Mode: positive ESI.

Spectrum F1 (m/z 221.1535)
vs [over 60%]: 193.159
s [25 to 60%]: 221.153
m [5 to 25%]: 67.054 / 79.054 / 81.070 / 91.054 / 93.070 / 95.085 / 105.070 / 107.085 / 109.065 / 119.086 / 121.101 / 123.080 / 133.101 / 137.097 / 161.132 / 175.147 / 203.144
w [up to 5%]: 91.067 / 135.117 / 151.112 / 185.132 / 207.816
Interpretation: The ion is C14H21O2+. RT 306 s.
Peak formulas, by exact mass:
- 67.054: C5H7+
- 79.054: C6H7+
- 81.070: C6H9+
- 91.054: C7H7+
- 93.070: C7H9+
- 95.085: C7H11+
- 105.070: C8H9+
- 107.085: C8H11+
- 109.065: C7H9O+
- 119.086: C9H11+
- 121.101: C9H13+
- 123.080: C8H11O+ loss of C6H10O
- 133.101: C10H13+ loss of C4H8O2
- 137.097: C9H13O+ loss of C5H8O
- 161.132: C12H17+ loss of C2H4O2
- 175.147: C13H19+ loss of CH2O2
- 185.132: C14H17+ loss of 2 H2O
- 193.159: C13H21O+ loss of CO
- 203.144: C14H19O+ loss of H2O
- 221.153: C14H21O2+ precursor

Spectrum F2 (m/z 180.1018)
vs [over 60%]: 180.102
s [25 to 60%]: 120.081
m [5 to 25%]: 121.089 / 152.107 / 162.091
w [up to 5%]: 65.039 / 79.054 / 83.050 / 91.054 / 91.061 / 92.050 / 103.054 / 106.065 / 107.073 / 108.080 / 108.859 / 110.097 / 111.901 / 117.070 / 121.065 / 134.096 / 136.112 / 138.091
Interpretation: The ion is C10H14NO2+. Class: Pyridines and derivatives. Possibly formed in the source. RT 307 s.
Peak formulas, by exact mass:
- 92.050: C6H6N+ loss of C4H8O2
- 106.065: C7H8N+ loss of C3H6O2
- 120.081: C8H10N+ loss of C2H4O2
- 121.065: C8H9O+ loss of C2H5NO
- 121.089: C8H11N+•
- 134.096: C9H12N+ loss of CH2O2
- 138.091: C8H12NO+ loss of C2H2O
- 152.107: C9H14NO+ loss of CO
- 162.091: C10H12NO+ loss of H2O
- 180.102: C10H14NO2+ precursor

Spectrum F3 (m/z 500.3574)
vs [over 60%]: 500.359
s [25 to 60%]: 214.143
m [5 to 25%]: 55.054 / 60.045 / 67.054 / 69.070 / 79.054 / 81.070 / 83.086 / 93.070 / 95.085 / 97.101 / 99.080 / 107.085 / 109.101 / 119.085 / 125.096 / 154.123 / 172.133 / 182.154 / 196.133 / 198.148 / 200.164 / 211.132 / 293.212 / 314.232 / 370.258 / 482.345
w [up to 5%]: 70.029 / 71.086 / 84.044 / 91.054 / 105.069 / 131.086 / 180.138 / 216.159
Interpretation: Best ion formula, uncertain: C27H50NO7+. RT 308 s.
Peak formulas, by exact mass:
- 55.054: C4H7+
- 60.045: C2H6NO+
- 67.054: C5H7+
- 69.070: C5H9+
- 70.029: C3H4NO+
- 71.086: C5H11+
- 79.054: C6H7+
- 81.070: C6H9+
- 83.086: C6H11+
- 84.044: C4H6NO+
- 91.054: C7H7+
- 93.070: C7H9+
- 95.085: C7H11+
- 97.101: C7H13+
- 99.080: C6H11O+
- 105.069: C8H9+
- 107.085: C8H11+
- 109.101: C8H13+
- 119.085: C9H11+
- 125.096: C8H13O+
- 131.086: C10H11+
- 154.123: C9H16NO+
- 172.133: C9H18NO2+
- 180.138: C11H18NO+
- 182.154: C11H20NO+
- 196.133: C11H18NO2+
- 198.148: C11H20NO2+
- 200.164: C11H22NO2+
- 211.132: C12H19O3+
- 214.143: C11H20NO3+
- 216.159: C11H22NO3+
- 293.212: C18H29O3+
- 314.232: C17H32NO4+
- 370.258: C20H36NO5+
- 482.345: C27H48NO6+ loss of H2O
- 500.359: C27H50NO7+ precursor

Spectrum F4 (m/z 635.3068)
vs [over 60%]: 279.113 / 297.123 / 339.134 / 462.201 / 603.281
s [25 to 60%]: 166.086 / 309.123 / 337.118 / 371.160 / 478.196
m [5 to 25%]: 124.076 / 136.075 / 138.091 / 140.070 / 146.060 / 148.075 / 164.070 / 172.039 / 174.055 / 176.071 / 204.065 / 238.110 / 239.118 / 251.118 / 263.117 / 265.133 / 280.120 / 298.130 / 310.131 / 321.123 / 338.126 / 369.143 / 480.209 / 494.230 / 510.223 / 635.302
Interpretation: Ion C34H43N4O8+, likely [M+H]+ of C34H42N4O8; structure open. Class: Tetrapyrroles and derivatives. RT 311 s.
Peak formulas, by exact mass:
- 124.076: C7H10NO+
- 136.075: C8H10NO+
- 138.091: C8H12NO+
- 140.070: C7H10NO2+
- 146.060: C9H8NO+
- 148.075: C9H10NO+
- 164.070: C9H10NO2+
- 166.086: C9H12NO2+
- 172.039: C10H6NO2+
- 174.055: C10H8NO2+
- 176.071: C10H10NO2+
- 204.065: C11H10NO3+
- 239.118: C15H15N2O+
- 251.118: C16H15N2O+
- 263.117: C17H15N2O+
- 265.133: C17H17N2O+
- 279.113: C17H15N2O2+
- 297.123: C17H17N2O3+
- 309.123: C18H17N2O3+
- 310.131: C18H18N2O3+•
- 321.123: C19H17N2O3+
- 337.118: C19H17N2O4+
- 338.126: C19H18N2O4+•
- 339.134: C19H19N2O4+
- 369.143: C20H21N2O5+
- 371.160: C20H23N2O5+
- 462.201: C26H28N3O5+
- 478.196: C26H28N3O6+
- 510.223: C27H32N3O7+
- 603.281: C33H39N4O7+ loss of CH4O
- 635.302: C34H43N4O8+ precursor
Possible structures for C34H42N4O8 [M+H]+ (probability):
- CCC1=C(C)C(=O)NC1Cc1[nH]c2c(c1C)C(=O)C(C(=O)OC)C2c1[nH]c(CC2NC(=O)C(CCO)=C2C)c(C)c1CCC(=O)O (in silico), p=0.07
- C=CC1=C(C)C(Cc2[nH]c(C3c4[nH]c(CC5NC(=O)C(C)C5CCO)c(C)c4C(=O)C3C(=O)OC)c(CCC(=O)O)c2C)NC1=O (in silico), p=0.03
- none of these, p=0.90

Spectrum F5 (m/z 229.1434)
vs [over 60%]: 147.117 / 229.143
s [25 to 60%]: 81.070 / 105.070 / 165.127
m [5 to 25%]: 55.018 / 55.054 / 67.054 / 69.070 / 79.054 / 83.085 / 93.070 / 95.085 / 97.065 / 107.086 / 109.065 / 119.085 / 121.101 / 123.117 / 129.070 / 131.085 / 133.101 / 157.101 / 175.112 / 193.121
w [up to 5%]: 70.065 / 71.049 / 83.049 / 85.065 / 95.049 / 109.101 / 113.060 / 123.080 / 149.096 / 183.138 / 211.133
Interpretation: [M+H]+ of FA 12:2;O2, C12H20O4; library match, given at the level the spectrum supports. The places of the oxygens and of any double bond are not determined. Compound class: fatty acid. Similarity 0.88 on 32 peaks. RT 312 s.
Peak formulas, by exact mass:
- 55.018: C3H3O+
- 55.054: C4H7+
- 67.054: C5H7+
- 69.070: C5H9+
- 71.049: C4H7O+
- 79.054: C6H7+
- 81.070: C6H9+
- 83.049: C5H7O+
- 83.085: C6H11+
- 85.065: C5H9O+
- 93.070: C7H9+
- 95.049: C6H7O+
- 95.085: C7H11+
- 97.065: C6H9O+
- 105.070: C8H9+
- 107.086: C8H11+
- 109.065: C7H9O+
- 109.101: C8H13+
- 113.060: C6H9O2+
- 119.085: C9H11+
- 121.101: C9H13+
- 123.080: C8H11O+
- 123.117: C9H15+
- 129.070: C10H9+
- 131.085: C10H11+ loss of C2H10O4
- 133.101: C10H13+ loss of C2H8O4
- 147.117: C11H15+ loss of CH6O4
- 157.101: C12H13+ loss of H8O4
- 165.127: C11H17O+ loss of CH2O2 + H2O
- 175.112: C12H15O+ loss of 3 H2O
- 183.138: C11H19O2+ loss of CH2O2
- 193.121: C12H17O2+ loss of 2 H2O
- 229.143: C12H21O4+ precursor

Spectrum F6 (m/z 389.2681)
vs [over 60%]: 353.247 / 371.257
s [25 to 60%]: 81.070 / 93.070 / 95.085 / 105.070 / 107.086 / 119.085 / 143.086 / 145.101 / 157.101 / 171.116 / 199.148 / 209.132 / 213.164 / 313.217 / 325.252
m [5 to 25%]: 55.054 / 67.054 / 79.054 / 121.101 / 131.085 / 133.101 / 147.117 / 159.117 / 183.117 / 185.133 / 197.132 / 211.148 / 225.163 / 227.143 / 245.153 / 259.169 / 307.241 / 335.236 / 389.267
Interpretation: The ion is C24H37O4+. Class: Steroids and steroid derivatives. RT 317 s.
Peak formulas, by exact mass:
- 55.054: C4H7+
- 67.054: C5H7+
- 79.054: C6H7+
- 81.070: C6H9+
- 93.070: C7H9+
- 95.085: C7H11+
- 105.070: C8H9+
- 107.086: C8H11+
- 119.085: C9H11+
- 121.101: C9H13+
- 131.085: C10H11+
- 133.101: C10H13+
- 143.086: C11H11+
- 145.101: C11H13+
- 147.117: C11H15+
- 157.101: C12H13+
- 159.117: C12H15+
- 171.116: C13H15+
- 183.117: C14H15+
- 185.133: C14H17+
- 197.132: C15H17+
- 199.148: C15H19+
- 209.132: C16H17+
- 211.148: C16H19+
- 213.164: C16H21+
- 225.163: C17H21+
- 227.143: C16H19O+
- 245.153: C16H21O2+
- 259.169: C17H23O2+
- 307.241: C23H31+ loss of CH6O4
- 313.217: C21H29O2+ loss of C3H8O2
- 325.252: C23H33O+ loss of CH2O2 + H2O
- 335.236: C24H31O+ loss of 3 H2O
- 353.247: C24H33O2+ loss of 2 H2O
- 371.257: C24H35O3+ loss of H2O
- 389.267: C24H37O4+ precursor

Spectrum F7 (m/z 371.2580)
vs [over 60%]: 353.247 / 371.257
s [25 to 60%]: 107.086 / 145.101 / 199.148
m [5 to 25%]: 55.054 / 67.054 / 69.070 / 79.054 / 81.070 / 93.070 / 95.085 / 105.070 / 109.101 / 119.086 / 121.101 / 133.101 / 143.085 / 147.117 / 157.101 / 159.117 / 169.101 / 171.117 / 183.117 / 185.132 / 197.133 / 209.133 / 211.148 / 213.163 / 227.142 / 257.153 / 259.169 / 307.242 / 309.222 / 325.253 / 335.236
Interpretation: The ion is C24H35O3+. Class: Steroids and steroid derivatives. RT 317 s.
Peak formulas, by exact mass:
- 55.054: C4H7+
- 67.054: C5H7+
- 69.070: C5H9+
- 79.054: C6H7+
- 81.070: C6H9+
- 93.070: C7H9+
- 95.085: C7H11+
- 105.070: C8H9+
- 107.086: C8H11+
- 109.101: C8H13+
- 119.086: C9H11+
- 121.101: C9H13+
- 133.101: C10H13+
- 143.085: C11H11+
- 145.101: C11H13+
- 147.117: C11H15+
- 157.101: C12H13+
- 159.117: C12H15+
- 169.101: C13H13+
- 171.117: C13H15+
- 183.117: C14H15+
- 185.132: C14H17+
- 197.133: C15H17+
- 199.148: C15H19+
- 209.133: C16H17+
- 211.148: C16H19+
- 213.163: C16H21+
- 227.142: C16H19O+
- 257.153: C17H21O2+
- 259.169: C17H23O2+
- 307.242: C23H31+ loss of CH2O2 + H2O
- 309.222: C22H29O+ loss of C2H6O2
- 325.253: C23H33O+ loss of CH2O2
- 335.236: C24H31O+ loss of 2 H2O
- 353.247: C24H33O2+ loss of H2O
- 371.257: C24H35O3+ precursor

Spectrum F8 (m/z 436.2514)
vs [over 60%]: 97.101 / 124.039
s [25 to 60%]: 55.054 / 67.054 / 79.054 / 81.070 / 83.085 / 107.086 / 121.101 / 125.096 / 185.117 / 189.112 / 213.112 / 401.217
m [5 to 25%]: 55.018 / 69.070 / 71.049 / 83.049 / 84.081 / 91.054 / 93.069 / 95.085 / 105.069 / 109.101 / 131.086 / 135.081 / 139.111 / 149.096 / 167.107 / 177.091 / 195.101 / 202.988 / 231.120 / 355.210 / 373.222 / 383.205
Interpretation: The ion is C20H38NO9+. RT 318 s.
Peak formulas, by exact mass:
- 55.018: C3H3O+
- 55.054: C4H7+
- 67.054: C5H7+
- 69.070: C5H9+
- 71.049: C4H7O+
- 79.054: C6H7+
- 81.070: C6H9+
- 83.049: C5H7O+
- 83.085: C6H11+
- 91.054: C7H7+
- 93.069: C7H9+
- 95.085: C7H11+
- 97.101: C7H13+
- 105.069: C8H9+
- 107.086: C8H11+
- 109.101: C8H13+
- 121.101: C9H13+
- 125.096: C8H13O+
- 131.086: C10H11+
- 135.081: C9H11O+
- 139.111: C9H15O+
- 149.096: C10H13O+
- 167.107: C10H15O2+
- 177.091: C11H13O2+
- 185.117: C10H17O3+
- 189.112: C9H17O4+
- 195.101: C11H15O3+
- 213.112: C11H17O4+
- 355.210: C19H31O6+ loss of CH7NO3
- 373.222: C19H33O7+ loss of CH5NO2
- 383.205: C20H31O7+ loss of 2 H2O + NH3
- 401.217: C20H33O8+ loss of H2O + NH3

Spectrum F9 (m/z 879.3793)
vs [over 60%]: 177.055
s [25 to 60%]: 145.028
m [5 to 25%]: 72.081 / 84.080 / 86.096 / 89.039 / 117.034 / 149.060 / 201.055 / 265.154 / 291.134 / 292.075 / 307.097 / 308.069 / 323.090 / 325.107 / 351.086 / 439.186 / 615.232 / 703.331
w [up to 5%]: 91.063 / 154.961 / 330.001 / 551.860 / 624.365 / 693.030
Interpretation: Ion C48H55N4O12+, likely [M+H]+ of C48H54N4O12; structure open. RT 320 s.
Peak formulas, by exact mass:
- 72.081: C4H10N+
- 84.080: C5H10N+
- 86.096: C5H12N+
- 89.039: C7H5+
- 117.034: C8H5O+
- 145.028: C9H5O2+
- 149.060: C9H9O2+
- 177.055: C10H9O3+
- 201.055: C12H9O3+
- 265.154: C14H21N2O3+
- 291.134: C15H19N2O4+
- 323.090: C19H15O5+
- 325.107: C19H17O5+
- 439.186: C24H27N2O6+
Possible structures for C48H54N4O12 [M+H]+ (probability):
- COc1cc(C=CC(=O)NCCCCNC(=O)C=Cc2cc(OC)c3c(c2)C(C(=O)NCCCCNC(=O)C=Cc2ccc(O)c(OC)c2)C(c2ccc(O)c(OC)c2)O3)ccc1O (in silico), p=0.14
- none of these, p=0.86

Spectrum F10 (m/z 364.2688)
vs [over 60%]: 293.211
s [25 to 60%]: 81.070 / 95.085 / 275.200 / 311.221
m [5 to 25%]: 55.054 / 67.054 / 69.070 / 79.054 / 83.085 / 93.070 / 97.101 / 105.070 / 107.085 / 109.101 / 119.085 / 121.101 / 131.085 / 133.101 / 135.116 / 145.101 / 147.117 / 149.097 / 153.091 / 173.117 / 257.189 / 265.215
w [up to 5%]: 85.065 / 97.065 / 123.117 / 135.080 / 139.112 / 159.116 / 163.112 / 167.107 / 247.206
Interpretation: Ion C18H38NO6+, likely [M+NH4]+ of C18H34O6; structure open. Class: Fatty Acyls. RT 321 s.
Peak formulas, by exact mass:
- 55.054: C4H7+
- 67.054: C5H7+
- 69.070: C5H9+
- 79.054: C6H7+
- 81.070: C6H9+
- 83.085: C6H11+
- 93.070: C7H9+
- 95.085: C7H11+
- 97.065: C6H9O+
- 97.101: C7H13+
- 105.070: C8H9+
- 107.085: C8H11+
- 109.101: C8H13+
- 119.085: C9H11+
- 121.101: C9H13+
- 131.085: C10H11+
- 133.101: C10H13+
- 135.080: C9H11O+
- 135.116: C10H15+
- 139.112: C9H15O+
- 145.101: C11H13+
- 147.117: C11H15+
- 149.097: C10H13O+
- 153.091: C9H13O2+
- 159.116: C12H15+
- 167.107: C10H15O2+
- 173.117: C9H17O3+
- 265.215: C17H29O2+ loss of CH9NO4
- 275.200: C18H27O2+ loss of H11NO4
- 293.211: C18H29O3+ loss of H9NO3
- 311.221: C18H31O4+ loss of 2 H2O + NH3
Possible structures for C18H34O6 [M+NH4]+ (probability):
- Phloionic acid, O=C(O)CCCCCCCC(O)C(O)CCCCCCCC(=O)O, p=0.46
- none of these, p=0.54

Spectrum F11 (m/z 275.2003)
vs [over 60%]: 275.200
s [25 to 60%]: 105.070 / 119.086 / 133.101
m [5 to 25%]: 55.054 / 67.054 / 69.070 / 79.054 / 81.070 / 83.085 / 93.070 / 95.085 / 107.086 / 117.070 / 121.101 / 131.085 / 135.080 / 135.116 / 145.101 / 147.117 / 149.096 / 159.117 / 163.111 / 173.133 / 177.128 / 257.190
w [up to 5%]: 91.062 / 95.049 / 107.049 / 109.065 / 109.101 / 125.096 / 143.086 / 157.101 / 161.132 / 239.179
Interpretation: The ion is C18H27O2+. Class: Fatty Acyls. Possibly formed in the source. RT 321 s.
Peak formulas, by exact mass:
- 55.054: C4H7+
- 67.054: C5H7+
- 69.070: C5H9+
- 79.054: C6H7+
- 81.070: C6H9+
- 83.085: C6H11+
- 93.070: C7H9+
- 95.049: C6H7O+
- 95.085: C7H11+
- 105.070: C8H9+
- 107.049: C7H7O+
- 107.086: C8H11+
- 109.065: C7H9O+
- 109.101: C8H13+
- 117.070: C9H9+
- 119.086: C9H11+
- 121.101: C9H13+
- 125.096: C8H13O+
- 131.085: C10H11+
- 133.101: C10H13+
- 135.080: C9H11O+
- 135.116: C10H15+
- 143.086: C11H11+
- 145.101: C11H13+
- 147.117: C11H15+
- 149.096: C10H13O+
- 157.101: C12H13+
- 159.117: C12H15+
- 161.132: C12H17+
- 163.111: C11H15O+
- 173.133: C13H17+
- 177.128: C12H17O+ loss of C6H10O
- 239.179: C18H23+ loss of 2 H2O
- 257.190: C18H25O+ loss of H2O
- 275.200: C18H27O2+ precursor

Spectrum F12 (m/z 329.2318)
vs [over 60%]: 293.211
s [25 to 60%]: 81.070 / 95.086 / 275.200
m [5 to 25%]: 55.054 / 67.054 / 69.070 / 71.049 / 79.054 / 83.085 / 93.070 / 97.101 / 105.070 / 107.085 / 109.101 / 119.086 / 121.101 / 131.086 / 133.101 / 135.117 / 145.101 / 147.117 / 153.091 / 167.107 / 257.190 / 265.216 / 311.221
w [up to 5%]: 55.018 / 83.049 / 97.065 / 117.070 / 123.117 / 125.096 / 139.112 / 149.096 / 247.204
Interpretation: The ion is C18H33O5+. Class: Fatty Acyls. RT 321 s.
Peak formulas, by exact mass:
- 55.054: C4H7+
- 67.054: C5H7+
- 69.070: C5H9+
- 71.049: C4H7O+
- 79.054: C6H7+
- 81.070: C6H9+
- 83.049: C5H7O+
- 83.085: C6H11+
- 93.070: C7H9+
- 95.086: C7H11+
- 97.101: C7H13+
- 105.070: C8H9+
- 107.085: C8H11+
- 109.101: C8H13+
- 119.086: C9H11+
- 121.101: C9H13+
- 123.117: C9H15+
- 131.086: C10H11+
- 133.101: C10H13+
- 135.117: C10H15+
- 145.101: C11H13+
- 147.117: C11H15+
- 149.096: C10H13O+
- 153.091: C9H13O2+
- 167.107: C10H15O2+
- 257.190: C18H25O+ loss of H8O4
- 265.216: C17H29O2+ loss of CH2O2 + H2O
- 275.200: C18H27O2+ loss of 3 H2O
- 293.211: C18H29O3+ loss of 2 H2O
- 311.221: C18H31O4+ loss of H2O

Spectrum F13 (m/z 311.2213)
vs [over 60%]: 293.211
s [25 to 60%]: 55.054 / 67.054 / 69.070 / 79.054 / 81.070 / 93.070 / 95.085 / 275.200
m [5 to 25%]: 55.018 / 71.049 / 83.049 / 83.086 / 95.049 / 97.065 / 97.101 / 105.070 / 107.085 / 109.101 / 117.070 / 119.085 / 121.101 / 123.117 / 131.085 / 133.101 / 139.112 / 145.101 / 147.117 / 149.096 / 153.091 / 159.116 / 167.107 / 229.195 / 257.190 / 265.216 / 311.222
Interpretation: The ion is C18H31O4+. RT 324 s.
Peak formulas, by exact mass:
- 55.018: C3H3O+
- 55.054: C4H7+
- 67.054: C5H7+
- 69.070: C5H9+
- 71.049: C4H7O+
- 79.054: C6H7+
- 81.070: C6H9+
- 83.049: C5H7O+
- 83.086: C6H11+
- 93.070: C7H9+
- 95.049: C6H7O+
- 95.085: C7H11+
- 97.065: C6H9O+
- 97.101: C7H13+
- 105.070: C8H9+
- 107.085: C8H11+
- 109.101: C8H13+
- 117.070: C9H9+
- 119.085: C9H11+
- 121.101: C9H13+
- 123.117: C9H15+
- 131.085: C10H11+
- 133.101: C10H13+
- 139.112: C9H15O+
- 145.101: C11H13+
- 147.117: C11H15+
- 149.096: C10H13O+
- 153.091: C9H13O2+
- 159.116: C12H15+
- 167.107: C10H15O2+
- 229.195: C17H25+ loss of CH6O4
- 257.190: C18H25O+ loss of 3 H2O
- 265.216: C17H29O2+ loss of CH2O2
- 275.200: C18H27O2+ loss of 2 H2O
- 293.211: C18H29O3+ loss of H2O
- 311.222: C18H31O4+ precursor

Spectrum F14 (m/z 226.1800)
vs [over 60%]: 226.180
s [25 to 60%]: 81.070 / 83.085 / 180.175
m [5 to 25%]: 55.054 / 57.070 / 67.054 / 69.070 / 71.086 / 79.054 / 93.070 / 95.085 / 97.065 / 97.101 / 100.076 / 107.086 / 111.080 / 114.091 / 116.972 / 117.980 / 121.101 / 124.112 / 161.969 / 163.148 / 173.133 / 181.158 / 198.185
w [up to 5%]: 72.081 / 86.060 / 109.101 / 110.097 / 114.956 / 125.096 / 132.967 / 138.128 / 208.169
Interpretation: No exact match. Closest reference: FA 13:1;O2 ([M+H-H2O]+ 227.1642), shifted by -0.9840 (+HN -O). That gives C13H24NO2+. Most simply O replaced by NH (such as acid to amide), position undetermined. The scaffold is a hypothesis. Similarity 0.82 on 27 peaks. RT 326 s.
Peak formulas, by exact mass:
- 55.054: C4H7+
- 57.070: C4H9+
- 67.054: C5H7+
- 69.070: C5H9+
- 71.086: C5H11+
- 72.081: C4H10N+
- 79.054: C6H7+
- 81.070: C6H9+
- 83.085: C6H11+
- 93.070: C7H9+
- 95.085: C7H11+
- 97.065: C6H9O+
- 97.101: C7H13+
- 100.076: C5H10NO+
- 107.086: C8H11+
- 109.101: C8H13+
- 110.097: C7H12N+
- 111.080: C7H11O+
- 114.091: C6H12NO+
- 121.101: C9H13+
- 124.112: C8H14N+
- 125.096: C8H13O+
- 138.128: C9H16N+ loss of C4H8O2
- 163.148: C12H19+ loss of CH5NO2
- 180.175: C12H22N+ loss of CH2O2
- 181.158: C12H21O+ loss of CH3NO
- 226.180: C13H24NO2+ precursor

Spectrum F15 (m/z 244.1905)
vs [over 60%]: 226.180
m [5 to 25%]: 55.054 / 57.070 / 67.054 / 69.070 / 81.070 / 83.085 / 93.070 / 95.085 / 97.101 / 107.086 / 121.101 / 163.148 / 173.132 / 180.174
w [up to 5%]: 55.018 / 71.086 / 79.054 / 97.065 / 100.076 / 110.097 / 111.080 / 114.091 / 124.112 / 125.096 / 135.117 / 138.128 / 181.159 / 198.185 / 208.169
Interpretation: Ion C13H26NO3+, likely [M+H]+ of C13H25NO3; structure open. Class: Fatty Acyls. RT 326 s.
Peak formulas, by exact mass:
- 55.054: C4H7+
- 57.070: C4H9+
- 67.054: C5H7+
- 69.070: C5H9+
- 81.070: C6H9+
- 83.085: C6H11+
- 93.070: C7H9+
- 95.085: C7H11+
- 97.065: C6H9O+
- 97.101: C7H13+
- 100.076: C5H10NO+
- 107.086: C8H11+
- 121.101: C9H13+
- 163.148: C12H19+ loss of CH7NO3
- 173.132: C13H17+ loss of H9NO3
- 180.174: C12H22N+ loss of CH2O2 + H2O
- 181.159: C12H21O+ loss of CH5NO2
- 226.180: C13H24NO2+ loss of H2O
Possible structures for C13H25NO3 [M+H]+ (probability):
- 13-amino-13-oxotridecanoic acid, NC(=O)CCCCCCCCCCCC(=O)O (in silico), p=0.21
- none of these, p=0.79

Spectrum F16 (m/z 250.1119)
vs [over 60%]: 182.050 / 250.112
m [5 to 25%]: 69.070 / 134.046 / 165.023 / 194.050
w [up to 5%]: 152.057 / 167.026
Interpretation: Ion C11H16N5S+, likely [M+H]+ of C11H15N5S; structure open. Class: Imidazopyrimidines. RT 328 s.
Peak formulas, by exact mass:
- 69.070: C5H9+
- 134.046: C5H4N5+
- 165.023: C6H5N4S+ loss of C5H11N
- 182.050: C6H8N5S+ loss of C5H8
- 194.050: C7H8N5S+ loss of C4H8
- 250.112: C11H16N5S+ precursor
Possible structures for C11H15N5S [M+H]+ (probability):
- N-(3-methylbut-2-enyl)-2-methylsulfanyl-7H-purin-6-amine, CSc1nc(NCC=C(C)C)c2[nH]cnc2n1, p=0.34
- none of these, p=0.66

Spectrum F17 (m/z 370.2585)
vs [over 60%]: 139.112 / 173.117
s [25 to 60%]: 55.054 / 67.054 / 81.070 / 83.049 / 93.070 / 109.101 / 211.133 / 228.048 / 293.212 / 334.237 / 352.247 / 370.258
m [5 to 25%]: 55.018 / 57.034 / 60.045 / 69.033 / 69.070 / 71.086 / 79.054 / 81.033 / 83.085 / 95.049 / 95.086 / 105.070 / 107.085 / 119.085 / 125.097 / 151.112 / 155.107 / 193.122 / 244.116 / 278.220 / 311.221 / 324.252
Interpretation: The ion is C20H36NO5+. RT 329 s.
Peak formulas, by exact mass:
- 55.018: C3H3O+
- 55.054: C4H7+
- 57.034: C3H5O+
- 60.045: C2H6NO+
- 67.054: C5H7+
- 69.033: C4H5O+
- 69.070: C5H9+
- 71.086: C5H11+
- 79.054: C6H7+
- 81.033: C5H5O+
- 81.070: C6H9+
- 83.049: C5H7O+
- 83.085: C6H11+
- 93.070: C7H9+
- 95.049: C6H7O+
- 95.086: C7H11+
- 105.070: C8H9+
- 107.085: C8H11+
- 109.101: C8H13+
- 119.085: C9H11+
- 125.097: C8H13O+
- 139.112: C9H15O+
- 151.112: C10H15O+
- 155.107: C9H15O2+
- 173.117: C9H17O3+
- 193.122: C12H17O2+
- 211.133: C12H19O3+
- 293.212: C18H29O3+ loss of C2H7NO2
- 311.221: C18H31O4+ loss of C2H5NO
- 324.252: C19H34NO3+ loss of CH2O2
- 334.237: C20H32NO3+ loss of 2 H2O
- 352.247: C20H34NO4+ loss of H2O
- 370.258: C20H36NO5+ precursor

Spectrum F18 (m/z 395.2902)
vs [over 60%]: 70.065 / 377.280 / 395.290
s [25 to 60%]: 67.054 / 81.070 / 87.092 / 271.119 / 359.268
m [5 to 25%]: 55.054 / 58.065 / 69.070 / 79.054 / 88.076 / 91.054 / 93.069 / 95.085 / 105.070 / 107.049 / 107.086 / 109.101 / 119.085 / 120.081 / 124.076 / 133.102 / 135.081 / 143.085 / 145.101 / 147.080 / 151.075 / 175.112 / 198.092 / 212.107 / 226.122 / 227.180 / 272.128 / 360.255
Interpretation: The ion is C22H39N2O4+. RT 329 s.
Peak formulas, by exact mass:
- 55.054: C4H7+
- 58.065: C3H8N+
- 67.054: C5H7+
- 69.070: C5H9+
- 70.065: C4H8N+
- 79.054: C6H7+
- 81.070: C6H9+
- 87.092: C4H11N2+
- 88.076: C4H10NO+
- 91.054: C7H7+
- 93.069: C7H9+
- 95.085: C7H11+
- 105.070: C8H9+
- 107.049: C7H7O+
- 107.086: C8H11+
- 109.101: C8H13+
- 119.085: C9H11+
- 120.081: C8H10N+
- 124.076: C7H10NO+
- 133.102: C10H13+
- 135.081: C9H11O+
- 143.085: C11H11+
- 145.101: C11H13+
- 147.080: C10H11O+
- 151.075: C9H11O2+
- 175.112: C12H15O+
- 198.092: C13H12NO+
- 212.107: C14H14NO+
- 359.268: C22H35N2O2+ loss of 2 H2O
- 377.280: C22H37N2O3+ loss of H2O
- 395.290: C22H39N2O4+ precursor

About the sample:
Species: Mus musculus
Instrument: Q Exactive
Preparation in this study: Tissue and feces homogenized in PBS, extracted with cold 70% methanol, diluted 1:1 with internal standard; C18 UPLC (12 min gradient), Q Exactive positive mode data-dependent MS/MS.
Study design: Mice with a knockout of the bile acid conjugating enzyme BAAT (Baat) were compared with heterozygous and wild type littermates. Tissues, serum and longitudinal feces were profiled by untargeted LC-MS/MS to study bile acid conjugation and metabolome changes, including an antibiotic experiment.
Material: feces
Genotype: wild type
Extract: 70% methanol
Title: BAAT knockout mouse metabolome
